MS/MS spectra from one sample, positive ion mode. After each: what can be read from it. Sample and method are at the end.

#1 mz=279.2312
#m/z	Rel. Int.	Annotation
67.0545	37	C5H7+
69.0702	20	C5H9+
81.0700	61	C6H9+ (loss of C12H22O2)
93.0698	20	C7H9+ (loss of C11H22O2)
95.0855	66	C7H11+ (loss of C11H20O2)
109.1012	31	C8H13+ (loss of C10H18O2)
121.1011	21	C9H13+ (loss of C9H18O2)
123.1168	19	C9H15+ (loss of C9H16O2)
261.2212	19	C18H29O+ (loss of H2O)
279.2315	100	C18H31O2+ (precursor)
Call: Composition C18H31O2+; not identified further. Likely class: Fatty Acyls. Confidence 1.00. Retention 408 s.

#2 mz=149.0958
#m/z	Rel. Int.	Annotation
65.0033	2
79.0542	12	C6H7+ (loss of C4H6O)
81.0699	10	C6H9+ (loss of C4H4O)
91.0540	3	C7H7+ (loss of C3H6O)
93.0698	47	C7H9+ (loss of C3H4O)
105.0699	10	C8H9+ (loss of C2H4O)
107.0855	23	C8H11+ (loss of C2H2O)
121.0284	26
121.1013	25	C9H13+ (loss of CO)
149.0961	100	C10H13O+ (precursor)
Call: Composition C10H13O+; not identified further. Confidence 1.00. Retention 411 s.
Ranked candidates for C10H12O [M+H]+: Mesitaldehyde, Cc1cc(C)c(C=O)c(C)c1, p=0.06; Cuminaldehyde, CC(C)c1ccc(C=O)cc1, p=0.03; 2,4,5-trimethylbenzaldehyde, Cc1cc(C)c(C=O)cc1C, p=0.03; not listed, p=0.88

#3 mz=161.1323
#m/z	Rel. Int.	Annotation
85.1222	6
91.0544	10	C7H7+ (loss of C5H10)
105.0698	27	C8H9+ (loss of C4H8)
111.9680	13
119.0854	46	C9H11+ (loss of C3H6)
129.9790	6
133.1011	36	C10H13+ (loss of C2H4)
161.1324	100	C12H17+ (precursor)
Call: Composition C12H17+; not identified further. Confidence 1.00. Retention 413 s.
Ranked candidates for C12H18O [M+H-H2O]+: CC1(C)C2CC=C(C3(O)CC3)C1C2, p=0.13; 2-ethenyl-6-ethylidenebicyclo[2.2.2]octan-2-ol, C=CC1(O)CC2CCC1C(=CC)C2, p=0.08; not listed, p=0.79

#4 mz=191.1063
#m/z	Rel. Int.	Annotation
87.8981	3
107.0856	5	C8H11+ (loss of C4H4O2)
121.1010	13	C9H13+ (loss of C3H2O2)
135.0803	22	C9H11O+ (loss of C3H4O)
135.1167	14	C10H15+ (loss of C2O2)
145.1014	4	C11H13+ (loss of CH2O2)
163.1122	20	C11H15O+ (loss of CO)
173.0960	16	C12H13O+ (loss of H2O)
176.0837	5	C11H12O2+•
191.1066	100	C12H15O2+ (precursor)
Call: Composition C12H15O2+; not identified further. Confidence 1.00. Retention 415 s.

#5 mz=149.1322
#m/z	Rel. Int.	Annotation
67.0545	9	C5H7+ (loss of C6H10)
69.0701	10	C5H9+ (loss of C6H8)
79.0544	17	C6H7+ (loss of C5H10)
81.0700	31	C6H9+ (loss of C5H8)
91.0542	5	C7H7+ (loss of C4H10)
93.0698	66	C7H9+ (loss of C4H8)
95.0855	4	C7H11+ (loss of C4H6)
107.0854	50	C8H11+ (loss of C3H6)
121.1011	30	C9H13+ (loss of C2H4)
149.1324	100	C11H17+ (precursor)
Call: Composition C11H17+; not identified further. Confidence 1.00. Retention 418 s.

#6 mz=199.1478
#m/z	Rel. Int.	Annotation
74.0966	31
91.0540	3	C7H7+ (loss of C8H12)
100.0756	7
104.0266	3
143.0852	11	C11H11+ (loss of C4H8)
156.0937	4	C12H12+•
157.1013	32	C12H13+ (loss of C3H6)
171.1167	30	C13H15+ (loss of C2H4)
184.1246	3
199.1480	100	C15H19+ (precursor)
Call: Composition C15H19+; not identified further. Confidence 1.00. Retention 422 s.

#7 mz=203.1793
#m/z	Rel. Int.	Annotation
95.0855	38	C7H11+ (loss of C8H12)
105.0700	21	C8H9+ (loss of C7H14)
107.0853	20	C8H11+ (loss of C7H12)
109.1011	23	C8H13+ (loss of C7H10)
119.0855	27	C9H11+ (loss of C6H12)
133.1010	26	C10H13+ (loss of C5H10)
147.1168	28	C11H15+ (loss of C4H8)
159.1167	19	C12H15+ (loss of C3H8)
185.1322	21
203.1794	100	C15H23+ (precursor)
Call: Composition C15H23+; not identified further. Confidence 1.00. Retention 429 s.

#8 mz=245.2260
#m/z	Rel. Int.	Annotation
81.0701	19	C6H9+ (loss of C12H20)
91.0542	27	C7H7+ (loss of C11H22)
95.0854	19	C7H11+ (loss of C11H18)
105.0699	22	C8H9+ (loss of C10H20)
119.0854	30	C9H11+ (loss of C9H18)
133.1011	43	C10H13+ (loss of C8H16)
147.1166	28	C11H15+ (loss of C7H14)
161.1323	25	C12H17+ (loss of C6H12)
175.1488	14	C13H19+ (loss of C5H10)
245.2263	100	C18H29+ (precursor)
Call: Composition C18H29+; not identified further. Confidence 1.00. Retention 429 s.

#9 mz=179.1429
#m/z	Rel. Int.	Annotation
67.0545	59	C5H7+ (loss of C7H12O)
81.0700	100	C6H9+ (loss of C6H10O)
95.0854	69	C7H11+ (loss of C5H8O)
105.0698	19	C8H9+ (loss of C4H10O)
109.1012	26	C8H13+ (loss of C4H6O)
119.0854	27	C9H11+ (loss of C3H8O)
133.1012	23	C10H13+ (loss of C2H6O)
156.9697	28
161.1323	71	C12H17+ (loss of H2O)
179.1429	94	C12H19O+ (precursor)
Call: Composition C12H19O+; not identified further. Confidence 1.00. Retention 430 s.

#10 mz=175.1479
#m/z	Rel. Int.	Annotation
81.0699	12	C6H9+ (loss of C7H10)
91.0541	13	C7H7+ (loss of C6H12)
93.0699	12	C7H9+ (loss of C6H10)
95.0854	9	C7H11+ (loss of C6H8)
105.0699	21	C8H9+ (loss of C5H10)
119.0854	34	C9H11+ (loss of C4H8)
133.1011	36	C10H13+ (loss of C3H6)
147.1169	13	C11H15+ (loss of C2H4)
151.9380	10
175.1480	100	C13H19+ (precursor)
Call: Composition C13H19+; not identified further. Confidence 1.00. Retention 430 s.

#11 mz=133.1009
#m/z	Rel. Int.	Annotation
64.9277	6
65.9039	3
89.0021	4
91.0543	25	C7H7+ (loss of C3H6)
92.8997	6
105.0698	57	C8H9+ (loss of C2H4)
118.0778	4
123.9642	11
131.0856	6
133.1010	100	C10H13+ (precursor)
Call: Composition C10H13+; not identified further. Confidence 1.00. Retention 436 s.

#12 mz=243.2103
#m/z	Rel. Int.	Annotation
105.0696	6	C8H9+ (loss of C10H18)
121.1011	7	C9H13+ (loss of C9H14)
131.0855	14	C10H11+ (loss of C8H16)
133.1012	5	C10H13+ (loss of C8H14)
145.1010	15	C11H13+ (loss of C7H14)
159.1171	15	C12H15+ (loss of C6H12)
161.1331	5	C12H17+ (loss of C6H10)
173.1323	20	C13H17+ (loss of C5H10)
187.1479	18	C14H19+ (loss of C4H8)
243.2108	100	C18H27+ (precursor)
Call: Composition C18H27+; not identified further. Confidence 1.00. Retention 438 s.
Ranked candidates for C18H28O [M+H-H2O]+: CCC=CCC=CCC=CC=CC(O)CC=CCC (in silico), p=0.04; CCC=CCC=CC=CC(O)CC=CCC=CCC (in silico), p=0.03; CCC=CCC=CCC=CCC=CC=CC(O)CC (in silico), p=0.03; not listed, p=0.90

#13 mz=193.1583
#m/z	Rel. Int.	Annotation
81.0700	34	C6H9+ (loss of C7H12O)
93.0698	20	C7H9+ (loss of C6H12O)
95.0854	36	C7H11+ (loss of C6H10O)
109.1010	25	C8H13+ (loss of C5H8O)
119.0855	29	C9H11+ (loss of C4H10O)
133.1010	41	C10H13+ (loss of C3H8O)
135.0441	28
147.1166	17	C11H15+ (loss of C2H6O)
175.1479	74	C13H19+ (loss of H2O)
193.1584	100	C13H21O+ (precursor)
Call: Composition C13H21O+; not identified further. Confidence 1.00. Retention 447 s.

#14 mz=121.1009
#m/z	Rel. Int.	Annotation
55.0546	6	C4H7+ (loss of C5H6)
62.9294	20
67.0547	17	C5H7+ (loss of C4H6)
70.9421	23
79.0543	55	C6H7+ (loss of C3H6)
88.9525	5
91.0542	7	C7H7+ (loss of C2H6)
93.0698	100	C7H9+ (loss of C2H4)
105.0698	16	C8H9+ (loss of CH4)
121.1012	69	C9H13+ (precursor)
Call: Composition C9H13+; not identified further. Confidence 1.00. Retention 448 s.

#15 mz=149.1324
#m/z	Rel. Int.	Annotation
65.0389	11	C5H5+ (loss of C6H12)
73.9883	7
79.0544	13	C6H7+ (loss of C5H10)
81.0700	34	C6H9+ (loss of C5H8)
93.0698	73	C7H9+ (loss of C4H8)
105.0335	31
107.0854	44	C8H11+ (loss of C3H6)
121.0283	48
121.1011	39	C9H13+ (loss of C2H4)
149.1324	100	C11H17+ (precursor)
Call: Composition C11H17+; not identified further. Confidence 1.00. Retention 449 s.

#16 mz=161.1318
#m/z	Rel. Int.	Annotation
67.0543	4	C5H7+ (loss of C7H10)
79.0542	4	C6H7+ (loss of C6H10)
81.0697	7	C6H9+ (loss of C6H8)
91.0539	19	C7H7+ (loss of C5H10)
93.0696	3	C7H9+ (loss of C5H8)
105.0694	32	C8H9+ (loss of C4H8)
119.0851	50	C9H11+ (loss of C3H6)
129.9785	2
133.1007	34	C10H13+ (loss of C2H4)
161.1320	100	C12H17+ (precursor)
Call: Composition C12H17+; not identified further. Confidence 1.00. Retention 455 s.

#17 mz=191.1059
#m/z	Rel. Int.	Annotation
135.0800	26	C9H11O+ (loss of C3H4O)
163.1117	18	C11H15O+ (loss of CO)
167.9501	5
173.0961	16	C12H13O+ (loss of H2O)
176.0835	5	C11H12O2+•
191.1062	100	C12H15O2+ (precursor)
Call: Likely formula C12H14O2 ([M+H]+, ion C12H15O2+). Confidence 0.89. Retention 458 s.
Ranked candidates for C12H14O2 [M+H]+: 6-methoxy-7-methyl-3,4-dihydro-2H-naphthalen-1-one, COc1cc2c(cc1C)C(=O)CCC2, p=0.07; 5-methoxy-8-methyl-3,4-dihydro-2H-naphthalen-1-one, COc1ccc(C)c2c1CCCC2=O, p=0.04; 6-methoxy-5-methyl-3,4-dihydro-1H-naphthalen-2-one, COc1ccc2c(c1C)CCC(=O)C2, p=0.04; not listed, p=0.85

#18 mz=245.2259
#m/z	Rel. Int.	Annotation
81.0700	16	C6H9+ (loss of C12H20)
105.0697	12	C8H9+ (loss of C10H20)
121.1011	17	C9H13+ (loss of C9H16)
133.1013	20	C10H13+ (loss of C8H16)
147.1165	20	C11H15+ (loss of C7H14)
149.1324	13	C11H17+ (loss of C7H12)
161.1330	21	C12H17+ (loss of C6H12)
175.1481	17	C13H19+ (loss of C5H10)
189.1631	12	C14H21+ (loss of C4H8)
245.2259	100	C18H29+ (precursor)
Call: Composition C18H29+; not identified further. Possibly formed in the source. Confidence 1.00. Retention 474 s.

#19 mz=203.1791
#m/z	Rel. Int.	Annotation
95.0854	36	C7H11+ (loss of C8H12)
109.1011	24	C8H13+ (loss of C7H10)
111.9682	20
119.0856	30	C9H11+ (loss of C6H12)
121.1006	18	C9H13+ (loss of C6H10)
133.1009	42	C10H13+ (loss of C5H10)
147.1168	34	C11H15+ (loss of C4H8)
161.1324	24	C12H17+ (loss of C3H6)
175.1476	18	C13H19+ (loss of C2H4)
203.1791	100	C15H23+ (precursor)
Call: Composition C15H23+; not identified further. Confidence 1.00. Retention 476 s.

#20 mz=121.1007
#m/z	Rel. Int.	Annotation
55.0546	6	C4H7+ (loss of C5H6)
62.9293	7
67.0544	23	C5H7+ (loss of C4H6)
70.9420	7
71.9404	3
79.0543	64	C6H7+ (loss of C3H6)
91.0541	8	C7H7+ (loss of C2H6)
93.0697	100	C7H9+ (loss of C2H4)
105.0696	10	C8H9+ (loss of CH4)
121.1010	83	C9H13+ (precursor)
Call: Composition C9H13+; not identified further. Confidence 1.00. Retention 478 s.

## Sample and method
Sample origin: Mus musculus
MS platform: Q Exactive
Study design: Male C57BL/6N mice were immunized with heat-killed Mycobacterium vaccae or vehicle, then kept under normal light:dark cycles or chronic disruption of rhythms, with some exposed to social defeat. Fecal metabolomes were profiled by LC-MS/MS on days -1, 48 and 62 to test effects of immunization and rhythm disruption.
Material: feces
Social defeat: SD
Treatment: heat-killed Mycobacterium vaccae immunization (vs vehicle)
Time: day 48
Latitude and longitude as deposited: 40.10 N, 107.25 W
Setting: normal light:dark cycle
Strain: C57BL/6N
Method: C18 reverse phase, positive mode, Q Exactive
Project: ONR Primary - Stool
Repository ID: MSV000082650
